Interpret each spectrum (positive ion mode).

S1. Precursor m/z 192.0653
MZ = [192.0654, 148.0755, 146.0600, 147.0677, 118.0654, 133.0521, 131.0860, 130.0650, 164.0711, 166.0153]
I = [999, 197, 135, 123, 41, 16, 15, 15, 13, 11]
annotation = ["C10H10NO3+ (precursor)", "C9H10NO+ (CO2 lost)", "C9H8NO+ (CH2O2 lost)", "C9H9NO+•", "C8H8N+ (C2H2O3 lost)", "", "", "C9H8N+ (CH2O3 lost)", "C9H10NO2+ (CO lost)", ""]
Call: C10H10NO3+; most likely C10H9NO3 as [M+H]+. No structure assigned. RT = 0.8 min

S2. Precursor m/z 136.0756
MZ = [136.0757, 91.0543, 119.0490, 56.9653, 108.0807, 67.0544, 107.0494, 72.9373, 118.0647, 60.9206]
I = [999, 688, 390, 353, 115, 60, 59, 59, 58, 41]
annotation = ["C8H10NO+ (precursor)", "C7H7+ (CH3NO lost)", "C8H7O+ (NH3 lost)", "", "C7H10N+ (CO lost)", "C5H7+ (C3H3NO lost)", "C7H7O+ (CH3N lost)", "", "C8H8N+ (H2O lost)", ""]
Call: Composition C8H10NO+; not identified further. RT = 0.9 min

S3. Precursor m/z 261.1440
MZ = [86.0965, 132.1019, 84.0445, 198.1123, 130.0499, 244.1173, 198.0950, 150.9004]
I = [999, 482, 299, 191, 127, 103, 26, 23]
annotation = ["C5H12N+", "C6H14NO2+", "C4H6NO+", "C10H16NO3+ (CH5NO2 lost)", "C5H8NO3+", "C11H18NO5+ (NH3 lost)", "", ""]
Call: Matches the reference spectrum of gamma-Glutamylleucine. Formula C11H20N2O5, ion [M+H]+, structure CC(C)CC(N=C(O)CCC(N)C(=O)O)C(=O)O. Stereochemistry is not determined. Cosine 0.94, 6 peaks. RT = 0.9 min

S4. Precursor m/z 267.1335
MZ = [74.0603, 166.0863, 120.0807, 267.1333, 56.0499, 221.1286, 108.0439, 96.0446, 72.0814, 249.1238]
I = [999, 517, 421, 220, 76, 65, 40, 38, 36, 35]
annotation = ["C3H8NO+", "C9H12NO2+ (piece *NC(Cc1ccccc1)C(=O)O)", "C8H10N+ phenylalanine immonium", "C13H19N2O4+ (precursor)", "C3H6N+", "C12H17N2O2+ (CH2O2 lost)", "", "", "C4H10N+", "C13H17N2O3+ (H2O lost)"]
Call: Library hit: H-Thr-Phe-OH; C13H18N2O4; [M+H]+; CC(O)C(N)C(=O)NC(Cc1ccccc1)C(=O)O. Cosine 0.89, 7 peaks. RT = 0.9 min

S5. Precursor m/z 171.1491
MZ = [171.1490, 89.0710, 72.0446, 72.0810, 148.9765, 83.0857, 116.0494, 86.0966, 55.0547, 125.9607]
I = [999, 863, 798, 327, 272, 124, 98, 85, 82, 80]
annotation = ["C9H19N2O+ (precursor)", "C3H9N2O+ (C6H10 lost)", "C3H6NO+ (C6H13N lost)", "C4H10N+ (C5H9NO lost)", "", "C6H11+ (C3H8N2O lost)", "", "C5H12N+ (C4H7NO lost)", "C4H7+", ""]
Call: C9H19N2O+; most likely C9H18N2O as [M+H]+. No structure assigned. RT = 1.2 min.
Possible structures for C9H18N2O [M+H]+ (probability): 3-Cyclohexyl-1,1-dimethylurea, CN(C)C(=O)NC1CCCCC1 0.17; something else 0.83

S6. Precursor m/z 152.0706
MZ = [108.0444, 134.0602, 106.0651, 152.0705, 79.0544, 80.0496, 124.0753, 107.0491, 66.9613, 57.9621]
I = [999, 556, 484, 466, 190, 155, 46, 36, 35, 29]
annotation = ["C6H6NO+ (C2H4O lost)", "C8H8NO+ (H2O lost)", "C7H8N+ (CH2O2 lost)", "C8H10NO2+ (precursor)", "C6H7+ (C2H3NO2 lost)", "C5H6N+ (C3H4O2 lost)", "C7H10NO+ (CO lost)", "", "", ""]
Call: Composition C8H10NO2+; not identified further. May be an in-source fragment. RT = 1.3 min

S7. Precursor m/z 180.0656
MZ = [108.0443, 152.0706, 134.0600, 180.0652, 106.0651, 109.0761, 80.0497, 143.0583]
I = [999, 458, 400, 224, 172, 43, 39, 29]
annotation = ["C6H6NO+ (C3H4O2 lost)", "C8H10NO2+ (CO lost)", "C8H8NO+ (CH2O2 lost)", "C9H10NO3+ (precursor)", "C7H8N+ (C2H2O3 lost)", "", "", ""]
Call: Composition C9H10NO3+; not identified further. RT = 1.3 min.
Possible structures (probability): 2-[2-formyl-5-(hydroxymethyl)pyrrol-1-yl]propanoic acid, CC(C(=O)O)n1c(C=O)ccc1CO as [M+H-H2O]+ (in silico) 0.17; CC1C(=O)OCc2ccc(C=O)n21 as [M+H]+ 0.04; something else 0.79

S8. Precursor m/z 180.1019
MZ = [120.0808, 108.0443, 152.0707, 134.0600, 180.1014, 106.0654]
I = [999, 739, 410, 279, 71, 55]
annotation = ["C8H10N+ (C2H4O2 lost)", "C6H6NO+ (C4H8O lost)", "C8H10NO2+ (C2H4 lost)", "C8H8NO+ (C2H6O lost)", "C10H14NO2+ (precursor)", "C7H8N+ (C3H6O2 lost)"]
Call: C10H14NO2+; most likely C10H13NO2 as [M+H]+. No structure assigned. RT = 1.3 min.
Possible structures for C10H13NO2 [M+H]+ (probability): N-[4-(2-hydroxyethyl)phenyl]acetamide, CC(=O)Nc1ccc(CCO)cc1 0.06; Methyl l-phenylalaninate, COC(=O)C(N)Cc1ccccc1 0.04; something else 0.90

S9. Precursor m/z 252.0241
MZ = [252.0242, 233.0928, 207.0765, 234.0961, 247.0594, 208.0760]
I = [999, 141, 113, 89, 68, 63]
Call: Unknown. RT = 1.7 min

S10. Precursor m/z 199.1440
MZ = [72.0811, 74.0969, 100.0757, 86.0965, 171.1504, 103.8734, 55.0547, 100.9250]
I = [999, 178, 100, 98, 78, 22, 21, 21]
annotation = ["C4H10N+", "C4H12N+", "C5H10NO+ (C5H9NO lost)", "C5H12N+", "", "", "", ""]
Call: Composition C10H19N2O2+; not identified further. RT = 1.8 min.
Possible structures (probability): 3,6-Diisopropylpiperazine-2,5-dione, CC(C)C1NC(=O)C(C(C)C)NC1=O as [M+H]+ 0.18; 3-propan-2-yl-6-propylpiperazine-2,5-dione, CCCC1NC(=O)C(C(C)C)NC1=O as [M+H]+ 0.04; Valylvaline, CC(C)C(N)C(=O)NC(C(=O)O)C(C)C as [M+H-H2O]+ 0.04; something else 0.74

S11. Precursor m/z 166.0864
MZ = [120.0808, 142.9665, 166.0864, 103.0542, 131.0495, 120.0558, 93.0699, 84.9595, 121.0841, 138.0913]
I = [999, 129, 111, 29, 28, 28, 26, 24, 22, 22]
annotation = ["C8H10N+ (CH2O2 lost)", "", "C9H12NO2+ (precursor)", "", "", "", "", "", "", ""]
Call: Composition C9H12NO2+; not identified further. Likely class: Carboxylic acids and derivatives. RT = 2.0 min

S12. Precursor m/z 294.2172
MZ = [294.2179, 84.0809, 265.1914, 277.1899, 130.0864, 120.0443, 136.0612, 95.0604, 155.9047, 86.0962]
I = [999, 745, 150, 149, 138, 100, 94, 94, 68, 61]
annotation = ["C16H28N3O2+ (precursor)", "C5H10N+", "C15H25N2O2+ (CH3N lost)", "C16H25N2O2+ (NH3 lost)", "C6H12NO2+", "C7H6NO+", "", "C5H7N2+", "", "C5H12N+"]
Call: Tentative composition C16H28N3O2+. RT = 2.2 min

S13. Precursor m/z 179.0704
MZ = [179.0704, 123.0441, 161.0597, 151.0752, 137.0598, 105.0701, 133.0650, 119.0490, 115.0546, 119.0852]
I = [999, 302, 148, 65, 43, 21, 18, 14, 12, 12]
annotation = ["C10H11O3+ (precursor)", "C7H7O2+ (C3H4O lost)", "C10H9O2+ (H2O lost)", "C9H11O2+ (CO lost)", "C8H9O2+ (C2H2O lost)", "C8H9+ (C2H2O3 lost)", "C9H9O+ (CH2O2 lost)", "C8H7O+ (C2H4O2 lost)", "C9H7+ (CH2O2 + H2O lost)", ""]
Call: C10H11O3+; most likely C10H10O3 as [M+H]+. No structure assigned. RT = 2.2 min.
Possible structures for C10H10O3 [M+H]+ (probability): 5,6-dihydroxy-2-methyl-2,3-dihydroinden-1-one, CC1Cc2cc(O)c(O)cc2C1=O 0.17; 3-(3,4-dihydroxyphenyl)-2-methylprop-2-enal, CC(C=O)=Cc1ccc(O)c(O)c1 0.04; 6,7-dihydroxy-3,4-dihydro-2H-naphthalen-1-one, O=C1CCCc2cc(O)c(O)cc21 0.03; something else 0.76

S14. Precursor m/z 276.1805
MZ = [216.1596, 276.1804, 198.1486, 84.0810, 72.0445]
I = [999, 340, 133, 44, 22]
annotation = ["C11H22NO3+ (C2H4O2 lost)", "C13H26NO5+ (precursor)", "C11H20NO2+ (C2H6O3 lost)", "C5H10N+", ""]
Call: C13H26NO5+; most likely C13H25NO5 as [M+H]+. No structure assigned. RT = 2.3 min

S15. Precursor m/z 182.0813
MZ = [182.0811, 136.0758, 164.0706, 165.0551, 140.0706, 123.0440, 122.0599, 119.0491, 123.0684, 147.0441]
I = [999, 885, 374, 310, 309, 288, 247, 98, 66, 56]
annotation = ["C9H12NO3+ (precursor)", "C8H10NO+ (CH2O2 lost)", "C9H10NO2+ (H2O lost)", "C9H9O3+ (NH3 lost)", "C7H10NO2+ (C2H2O lost)", "C7H7O2+ (C2H5NO lost)", "C7H8NO+ (C2H4O2 lost)", "C8H7O+ (CH5NO2 lost)", "", "C9H7O2+ (H2O + NH3 lost)"]
Call: C9H12NO3+; most likely C9H11NO3 as [M+H]+. No structure assigned. RT = 2.3 min

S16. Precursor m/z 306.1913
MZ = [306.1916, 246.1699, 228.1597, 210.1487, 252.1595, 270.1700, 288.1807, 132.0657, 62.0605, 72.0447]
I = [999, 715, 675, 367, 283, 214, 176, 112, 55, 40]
annotation = ["C14H28NO6+ (precursor)", "C12H24NO4+ (C2H4O2 lost)", "C12H22NO3+ (C2H6O3 lost)", "C12H20NO2+ (C2H8O4 lost)", "C14H22NO3+ (3 H2O lost)", "C14H24NO4+ (2 H2O lost)", "C14H26NO5+ (H2O lost)", "C5H10NO3+", "C2H8NO+", "C3H6NO+"]
Call: C14H28NO6+; most likely C14H27NO6 as [M+H]+. No structure assigned. RT = 2.3 min

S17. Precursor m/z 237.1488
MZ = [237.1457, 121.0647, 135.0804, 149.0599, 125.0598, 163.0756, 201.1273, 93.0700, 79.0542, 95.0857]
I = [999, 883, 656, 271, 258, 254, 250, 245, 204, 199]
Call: Unknown. RT = 2.3 min

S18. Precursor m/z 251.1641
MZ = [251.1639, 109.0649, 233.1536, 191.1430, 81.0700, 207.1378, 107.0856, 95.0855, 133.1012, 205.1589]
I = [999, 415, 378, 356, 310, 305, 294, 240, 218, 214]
annotation = ["C15H23O3+ (precursor)", "C7H9O+", "C15H21O2+ (H2O lost)", "C13H19O+ (C2H4O2 lost)", "C6H9+", "C13H19O2+ (C2H4O lost)", "C8H11+", "C7H11+", "C10H13+", "C14H21O+ (CH2O2 lost)"]
Call: Composition C15H23O3+; not identified further. RT = 2.4 min

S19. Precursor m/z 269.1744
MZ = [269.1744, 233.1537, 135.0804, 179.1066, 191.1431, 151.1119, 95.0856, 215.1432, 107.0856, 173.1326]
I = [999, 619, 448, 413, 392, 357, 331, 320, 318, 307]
annotation = ["C15H25O4+ (precursor)", "C15H21O2+ (2 H2O lost)", "C9H11O+", "C11H15O2+ (C4H10O2 lost)", "C13H19O+ (C2H6O3 lost)", "C10H15O+", "C7H11+", "C15H19O+ (3 H2O lost)", "C8H11+", "C13H17+ (C2H8O4 lost)"]
Call: C15H25O4+; most likely C15H24O4 as [M+H]+. No structure assigned. RT = 2.4 min.
Possible structures for C15H24O4 [M+H]+ (probability): Deoxydihydro-artemisinin, CC1CCC2C(C)C(O)OC3OC4(C)CCC1C32O4 0.10; CC1CCC2C(C)COC3OC4(C)CCC1C32OO4 0.03; something else 0.87

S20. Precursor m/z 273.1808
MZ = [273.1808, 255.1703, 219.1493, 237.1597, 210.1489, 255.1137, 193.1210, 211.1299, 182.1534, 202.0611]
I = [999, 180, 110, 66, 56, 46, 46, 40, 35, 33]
annotation = ["C13H25N2O4+ (precursor)", "C13H23N2O3+ (H2O lost)", "C13H19N2O+ (3 H2O lost)", "C13H21N2O2+ (2 H2O lost)", "C12H20NO2+ (CH5NO2 lost)", "", "", "", "C11H20NO+ (C2H5NO3 lost)", ""]
Call: C13H25N2O4+; most likely C13H24N2O4 as [M+H]+. No structure assigned. RT = 2.4 min

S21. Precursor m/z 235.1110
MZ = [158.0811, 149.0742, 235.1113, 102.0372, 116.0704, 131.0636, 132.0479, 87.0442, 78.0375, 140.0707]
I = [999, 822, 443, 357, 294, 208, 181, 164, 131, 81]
annotation = ["C7H12NO3+ (C2H7NS lost)", "C5H13N2OS+ (C4H6O2 lost)", "C9H19N2O3S+ (precursor)", "C4H8NS+", "C5H10NO2+", "C5H11N2S+", "C5H10NOS+", "C4H7O2+", "C2H8NS+", "C7H10NO2+ (C2H9NOS lost)"]
Call: C9H19N2O3S+; most likely C9H18N2O3S as [M+H]+. No structure assigned. RT = 2.4 min.
Possible structures for C9H18N2O3S [M+H]+ (probability): CC(O)CC(=O)NCCC(=O)NCCS (in silico) 0.13; something else 0.87

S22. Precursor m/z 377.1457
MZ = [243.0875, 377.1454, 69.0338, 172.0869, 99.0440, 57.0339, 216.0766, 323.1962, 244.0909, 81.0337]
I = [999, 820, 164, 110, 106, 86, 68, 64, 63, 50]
annotation = ["C12H11N4O2+ (piece *n1c2nc(=O)nc(O)c-2nc2cc(C)c(C)cc21)", "C17H21N4O6+ (precursor)", "C4H5O+", "C10H10N3+", "C5H7O2+", "C3H5O+", "C11H10N3O2+", "", "", "C5H5O+"]
Call: [M+H]+, C17H20N4O6, Cc1cc2nc3c(O)nc(=O)nc-3n(CC(O)C(O)C(O)CO)c2cc1C, Riboflavin [level 2]. Belongs to Pteridines and derivatives. RT = 2.5 min

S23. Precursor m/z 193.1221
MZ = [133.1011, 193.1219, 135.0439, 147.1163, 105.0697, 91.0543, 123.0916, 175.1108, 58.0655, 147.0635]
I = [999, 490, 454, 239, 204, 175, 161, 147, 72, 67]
annotation = ["C10H13+ (C2H4O2 lost)", "C12H17O2+ (precursor)", "C8H7O2+ (C4H10 lost)", "C11H15+ (CH2O2 lost)", "C8H9+ (C4H8O2 lost)", "C7H7+", "", "C12H15O+ (H2O lost)", "", ""]
Call: Composition C12H17O2+; not identified further. RT = 2.5 min

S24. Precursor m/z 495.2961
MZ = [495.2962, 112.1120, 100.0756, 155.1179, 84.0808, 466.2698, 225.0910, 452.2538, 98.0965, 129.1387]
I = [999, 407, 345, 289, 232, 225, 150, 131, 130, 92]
annotation = ["C28H39N4O4+ (precursor)", "C7H14N+", "C5H10NO+", "C8H15N2O+", "C5H10N+", "C27H36N3O4+ (CH3N lost)", "C15H13O2+", "C26H34N3O4+ (C2H5N lost)", "C6H12N+", "C7H17N2+"]
Call: C28H39N4O4+; most likely C28H38N4O4 as [M+H]+. No structure assigned. Likely class: Macrolactams. RT = 2.5 min.
Possible structures for C28H38N4O4 [M+H]+ (probability): O=C1CC2NCCCNCCCCN(CCCN1)C(=O)CCc1ccc(O)c(c1)Oc1ccc2cc1 (in silico) 0.17; O=C1CC2NCCCNCCCCN(CCCN1)C(=O)C(Cc1ccc(O)cc1)c1cc2ccc1O (in silico) 0.03; something else 0.80

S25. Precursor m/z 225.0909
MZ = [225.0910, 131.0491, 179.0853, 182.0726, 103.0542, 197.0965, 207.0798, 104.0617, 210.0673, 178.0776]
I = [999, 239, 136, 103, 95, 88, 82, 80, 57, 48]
annotation = ["C15H13O2+ (precursor)", "C9H7O+ (C6H6O lost)", "C14H11+ (CH2O2 lost)", "C13H10O+•", "C8H7+", "C14H13O+ (CO lost)", "C15H11O+ (H2O lost)", "C8H8+•", "C14H10O2+•", "C14H10+•"]
Call: Composition C15H13O2+; not identified further. RT = 2.5 min

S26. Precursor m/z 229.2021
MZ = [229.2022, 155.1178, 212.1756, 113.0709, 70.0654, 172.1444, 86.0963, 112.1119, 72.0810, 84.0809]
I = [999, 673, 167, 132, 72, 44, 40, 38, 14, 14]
annotation = ["C11H25N4O+ (precursor)", "C8H15N2O+ (C3H10N2 lost)", "C11H22N3O+ (NH3 lost)", "C5H9N2O+", "C4H8N+", "C8H18N3O+ (C3H7N lost)", "C5H12N+", "C7H14N+", "", ""]
Call: C11H25N4O+; most likely C11H24N4O as [M+H]+. No structure assigned. RT = 2.5 min.
Possible structures for C11H24N4O [M+H]+ (probability): NCCCNCCCCN1CCCNC1=O (in silico) 0.15; N-(3-aminopropyl)-N'-(3-isocyanatopropyl)butane-1,4-diamine, NCCCNCCCCNCCCN=C=O 0.03; something else 0.82

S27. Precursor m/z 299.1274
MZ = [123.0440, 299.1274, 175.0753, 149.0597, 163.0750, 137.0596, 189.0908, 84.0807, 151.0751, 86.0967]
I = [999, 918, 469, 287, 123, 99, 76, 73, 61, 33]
annotation = ["C7H7O2+", "C18H19O4+ (precursor)", "C11H11O2+", "C9H9O2+", "C10H11O2+", "C8H9O2+", "C12H13O2+", "", "C9H11O2+", ""]
Call: Composition C18H19O4+; not identified further. RT = 2.5 min

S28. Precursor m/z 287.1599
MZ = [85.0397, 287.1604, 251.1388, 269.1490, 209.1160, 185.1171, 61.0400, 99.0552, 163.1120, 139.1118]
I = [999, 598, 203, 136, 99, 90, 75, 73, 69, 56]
annotation = ["C3H5N2O+", "C13H23N2O5+ (precursor)", "C13H19N2O3+ (2 H2O lost)", "C13H21N2O4+ (H2O lost)", "", "C10H17O3+", "", "C4H7N2O+", "C11H15O+", "C9H15O+"]
Call: C13H23N2O5+; most likely C13H22N2O5 as [M+H]+. No structure assigned. RT = 2.6 min.
Possible structures for C13H22N2O5 [M+H]+ (probability): O=C(O)CCCCCCCC(C(=O)O)C1CNC(=O)N1 (in silico) 0.13; something else 0.87

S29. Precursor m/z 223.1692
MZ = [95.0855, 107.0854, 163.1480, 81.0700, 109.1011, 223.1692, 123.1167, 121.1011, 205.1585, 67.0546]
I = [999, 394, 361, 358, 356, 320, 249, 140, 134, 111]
annotation = ["C7H11+", "C8H11+", "C12H19+ (C2H4O2 lost)", "C6H9+", "C8H13+", "C14H23O2+ (precursor)", "C9H15+", "C9H13+", "C14H21O+ (H2O lost)", "C5H7+"]
Call: Composition C14H23O2+; not identified further. RT = 2.6 min

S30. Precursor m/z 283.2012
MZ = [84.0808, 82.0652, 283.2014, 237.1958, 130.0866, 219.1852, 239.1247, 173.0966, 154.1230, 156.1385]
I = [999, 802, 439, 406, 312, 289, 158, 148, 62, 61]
annotation = ["C5H10N+", "C5H8N+", "C15H27N2O3+ (precursor)", "C14H25N2O+ (CH2O2 lost)", "C6H12NO2+", "C14H23N2+ (CH2O2 + H2O lost)", "", "C12H13O+", "C9H16NO+", "C9H18NO+"]
Call: Composition C15H27N2O3+; not identified further. Likely class: Carboxylic acids and derivatives. RT = 2.6 min

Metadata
Species: Mus musculus
Instrument: Q Exactive
Setting: chronic disruption of rhythms
Method: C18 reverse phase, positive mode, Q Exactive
Material: feces
Time: day 48
Treatment: vehicle (borate-buffered saline)
Social defeat: SHC
Latitude and longitude as deposited: 40.10 N, 107.25 W
Strain: C57BL/6N
Data set: ONR Primary - Stool
MassIVE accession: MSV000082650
